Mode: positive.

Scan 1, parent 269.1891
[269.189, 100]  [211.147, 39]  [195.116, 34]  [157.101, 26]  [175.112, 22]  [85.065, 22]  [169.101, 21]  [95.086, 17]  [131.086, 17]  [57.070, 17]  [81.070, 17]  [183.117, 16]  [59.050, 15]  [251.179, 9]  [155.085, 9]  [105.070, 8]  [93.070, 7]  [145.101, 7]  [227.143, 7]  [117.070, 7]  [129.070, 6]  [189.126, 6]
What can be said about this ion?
Ion formula C19H25O+; adduct and structure open. RT 505 s.
Annotated peaks: m/z 57.070 C4H9+; m/z 59.050 C3H7O+; m/z 81.070 C6H9+; m/z 85.065 C5H9O+; m/z 93.070 C7H9+; m/z 95.086 C7H11+; m/z 105.070 C8H9+; m/z 117.070 C9H9+; m/z 129.070 C10H9+; m/z 131.086 C10H11+; m/z 145.101 C11H13+; m/z 155.085 C12H11+; m/z 157.101 C12H13+; m/z 169.101 C13H13+; m/z 175.112 C12H15O+ (loss of C7H10); m/z 183.117 C14H15+ (loss of C5H10O); m/z 189.126 C13H17O+ (loss of C6H8); m/z 195.116 C15H15+ (loss of C4H10O); m/z 211.147 C16H19+ (loss of C3H6O); m/z 227.143 C16H19O+ (loss of C3H6); m/z 251.179 C19H23+ (loss of H2O); m/z 269.189 C19H25O+ precursor

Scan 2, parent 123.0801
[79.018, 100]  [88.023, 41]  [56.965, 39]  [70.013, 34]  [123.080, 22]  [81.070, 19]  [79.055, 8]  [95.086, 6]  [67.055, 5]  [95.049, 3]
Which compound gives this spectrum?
C8H11O+; most likely C8H10O as [M+H]+. No structure assigned. RT 507 s.
Annotated peaks: m/z 67.055 C5H7+ (loss of C3H4O); m/z 79.018 C5H3O+ (loss of C3H8); m/z 79.055 C6H7+ (loss of C2H4O); m/z 81.070 C6H9+ (loss of C2H2O); m/z 95.086 C7H11+ (loss of CO); m/z 123.080 C8H11O+ precursor

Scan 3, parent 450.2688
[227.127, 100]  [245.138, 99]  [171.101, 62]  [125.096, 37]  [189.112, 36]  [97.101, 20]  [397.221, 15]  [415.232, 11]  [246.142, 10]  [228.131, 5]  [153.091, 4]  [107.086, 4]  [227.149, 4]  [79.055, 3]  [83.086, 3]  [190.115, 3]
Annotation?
Tentative composition C21H40NO9+. RT 507 s.
Annotated peaks: m/z 97.101 C7H13+; m/z 107.086 C8H11+; m/z 125.096 C8H13O+; m/z 153.091 C9H13O2+; m/z 171.101 C9H15O3+; m/z 189.112 C9H17O4+; m/z 227.127 C12H19O4+; m/z 245.138 C12H21O5+; m/z 397.221 C21H33O7+ (loss of 2 H2O + NH3); m/z 415.232 C21H35O8+ (loss of H2O + NH3)

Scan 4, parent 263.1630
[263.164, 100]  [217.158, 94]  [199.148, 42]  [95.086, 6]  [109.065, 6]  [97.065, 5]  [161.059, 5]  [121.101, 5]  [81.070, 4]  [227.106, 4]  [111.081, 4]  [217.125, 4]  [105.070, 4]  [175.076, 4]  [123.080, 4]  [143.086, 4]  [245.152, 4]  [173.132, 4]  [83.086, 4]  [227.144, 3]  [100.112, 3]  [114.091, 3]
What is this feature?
Ion formula C16H23O3+; adduct and structure open. RT 509 s.
Annotated peaks: m/z 81.070 C6H9+; m/z 95.086 C7H11+; m/z 97.065 C6H9O+; m/z 105.070 C8H9+; m/z 109.065 C7H9O+; m/z 111.081 C7H11O+; m/z 121.101 C9H13+; m/z 123.080 C8H11O+; m/z 161.059 C10H9O2+; m/z 199.148 C15H19+ (loss of CH2O2 + H2O); m/z 217.158 C15H21O+ (loss of CH2O2); m/z 263.164 C16H23O3+ precursor

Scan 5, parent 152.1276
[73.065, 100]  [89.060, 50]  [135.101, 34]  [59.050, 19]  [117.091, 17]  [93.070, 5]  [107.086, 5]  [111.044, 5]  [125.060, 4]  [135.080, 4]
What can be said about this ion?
C6H18NO3+; most likely C6H14O3 as [M+NH4]+. No structure assigned. Class: Organooxygen compounds. RT 509 s.
Annotated peaks: m/z 59.050 C3H7O+ (loss of C3H11NO2); m/z 73.065 C4H9O+ (loss of C2H9NO2); m/z 89.060 C4H9O2+ (loss of C2H9NO); m/z 117.091 C6H13O2+ (loss of H2O + NH3); m/z 135.101 C6H15O3+ (loss of NH3)
Chance of each structure for C6H14O3 [M+NH4]+: 2-(2-Ethoxyethoxy)ethanol, CCOCCOCCO (0.50); other (0.50)

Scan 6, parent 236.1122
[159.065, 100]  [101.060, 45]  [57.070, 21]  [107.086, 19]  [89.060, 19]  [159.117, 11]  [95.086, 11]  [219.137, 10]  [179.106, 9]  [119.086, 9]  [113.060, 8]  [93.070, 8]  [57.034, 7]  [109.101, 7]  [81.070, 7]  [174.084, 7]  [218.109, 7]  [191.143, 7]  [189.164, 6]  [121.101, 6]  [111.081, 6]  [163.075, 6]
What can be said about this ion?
C9H18NO6+; most likely C9H14O6 as [M+NH4]+. No structure assigned. RT 509 s.
Annotated peaks: m/z 57.034 C3H5O+; m/z 57.070 C4H9+; m/z 81.070 C6H9+; m/z 89.060 C4H9O2+; m/z 93.070 C7H9+; m/z 95.086 C7H11+; m/z 101.060 C5H9O2+; m/z 107.086 C8H11+; m/z 109.101 C8H13+; m/z 111.081 C7H11O+; m/z 113.060 C6H9O2+; m/z 159.065 C7H11O4+ (loss of C2H7NO2)
Chance of each structure for C9H14O6 [M+NH4]+: 1,1-diacetyloxypropan-2-yl acetate, CC(=O)OC(C)C(OC(C)=O)OC(C)=O (0.23); triacetin, CC(=O)OCC(COC(C)=O)OC(C)=O (0.22); other (0.55)

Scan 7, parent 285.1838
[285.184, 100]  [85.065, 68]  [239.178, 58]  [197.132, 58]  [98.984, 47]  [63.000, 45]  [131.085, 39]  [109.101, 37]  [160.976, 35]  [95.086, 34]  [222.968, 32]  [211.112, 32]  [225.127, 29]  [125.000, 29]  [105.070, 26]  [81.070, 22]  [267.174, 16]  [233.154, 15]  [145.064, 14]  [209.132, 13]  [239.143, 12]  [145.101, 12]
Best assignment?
Ion formula C19H25O2+; adduct and structure open. RT 510 s.
Annotated peaks: m/z 81.070 C6H9+; m/z 85.065 C5H9O+; m/z 95.086 C7H11+; m/z 105.070 C8H9+; m/z 109.101 C8H13+; m/z 131.085 C10H11+; m/z 145.064 C10H9O+; m/z 145.101 C11H13+; m/z 197.132 C15H17+ (loss of C4H8O2); m/z 209.132 C16H17+ (loss of C3H8O2); m/z 211.112 C15H15O+ (loss of C4H10O); m/z 225.127 C16H17O+ (loss of C3H8O); m/z 233.154 C15H21O2+ (loss of C4H4); m/z 239.143 C17H19O+ (loss of C2H6O); m/z 239.178 C18H23+ (loss of CH2O2); m/z 267.174 C19H23O+ (loss of H2O); m/z 285.184 C19H25O2+ precursor

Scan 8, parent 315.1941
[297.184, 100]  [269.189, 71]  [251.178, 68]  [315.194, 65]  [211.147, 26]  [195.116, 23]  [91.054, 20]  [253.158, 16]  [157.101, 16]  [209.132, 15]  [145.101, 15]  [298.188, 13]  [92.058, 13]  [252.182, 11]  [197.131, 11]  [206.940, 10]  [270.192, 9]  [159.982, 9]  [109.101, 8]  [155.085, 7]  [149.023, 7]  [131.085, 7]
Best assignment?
Ion formula C20H27O3+; adduct and structure open. Class: Prenol lipids. RT 511 s.
Annotated peaks: m/z 91.054 C7H7+; m/z 109.101 C8H13+; m/z 131.085 C10H11+; m/z 145.101 C11H13+; m/z 149.023 C8H5O3+; m/z 155.085 C12H11+; m/z 157.101 C12H13+; m/z 195.116 C15H15+; m/z 197.131 C15H17+; m/z 209.132 C16H17+; m/z 211.147 C16H19+; m/z 251.178 C19H23+ (loss of CH2O2 + H2O); m/z 253.158 C18H21O+ (loss of C2H6O2); m/z 269.189 C19H25O+ (loss of CH2O2); m/z 297.184 C20H25O2+ (loss of H2O); m/z 315.194 C20H27O3+ precursor

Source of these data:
Organisms in the study include: Bacteria, Fungi
MS platform: Q Exactive Plus
Sample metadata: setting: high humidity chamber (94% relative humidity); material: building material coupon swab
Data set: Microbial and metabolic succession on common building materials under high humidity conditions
